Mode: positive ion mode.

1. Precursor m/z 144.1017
84.0444 57 C4H6NO+ loss of C3H8O
98.0963 867 C6H12N+ loss of CH2O2
144.1018 999 C7H14NO2+ (precursor)
Call: The ion is C7H14NO2+. (p = 1.00). Retention 0.7 min.

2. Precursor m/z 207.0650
161.0595 111 C10H9O2+ loss of CH2O2
165.0181 999 C8H5O4+ loss of C3H6
179.0700 131 C10H11O3+ loss of CO
189.0544 614 C11H9O3+ loss of H2O
207.0650 624 C11H11O4+ (precursor)
Call: The ion is C11H11O4+. (p = 0.99). Retention 4.7 min.

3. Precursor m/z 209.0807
95.0491 101 C6H7O+
163.0752 142 C10H11O2+ loss of CH2O2
191.0701 999 C11H11O3+ loss of H2O
Call: Likely formula C11H12O4 ([M+H]+, ion C11H13O4+). (p = 0.93). Retention 6.3 min.

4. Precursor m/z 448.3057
76.0395 476 C2H6NO2+
158.0813 347 C7H12NO3+
159.1170 268 C12H15+
199.1478 221 C15H19+
209.1324 548 C16H17+
213.1641 213 C16H21+
227.1425 247 C16H19O+
319.2424 587 C24H31+
337.2528 951 C24H33O+
412.2848 999 C26H38NO3+ loss of 2 H2O
Call: The ion is C26H42NO5+. Likely class: Steroids and steroid derivatives. (p = 1.00). Retention 8.5 min.

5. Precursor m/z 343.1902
145.1011 861 C11H13+
147.0804 864 C10H11O+
161.0598 850 C10H9O2+
171.0808 343 C12H11O+
173.0961 664 C12H13O+
225.1277 317 C16H17O+
265.1586 866 C19H21O+ loss of C2H6O3
293.1536 999 C20H21O2+ loss of CH6O2
311.1643 635 C20H23O3+ loss of CH4O
343.1911 417 C21H27O4+ (precursor)
Call: Best ion formula, uncertain: C21H27O4+. (p = 0.88). Retention 9.0 min.

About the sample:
Sample origin: Paenibacillus peoriae
MS platform: Q Exactive
Preparation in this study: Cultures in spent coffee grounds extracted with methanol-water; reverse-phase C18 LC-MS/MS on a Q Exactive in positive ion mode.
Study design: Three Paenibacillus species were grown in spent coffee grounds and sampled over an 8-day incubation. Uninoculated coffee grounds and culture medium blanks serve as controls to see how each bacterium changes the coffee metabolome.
Time: 2 days
Extract: methanol-water 1:1
Method: C18 positive mode Q Exactive
Treatment: inoculated with Paenibacillus
Material: spent coffee grounds
Dataset: Paenibacillus in spent coffee grounds
Repository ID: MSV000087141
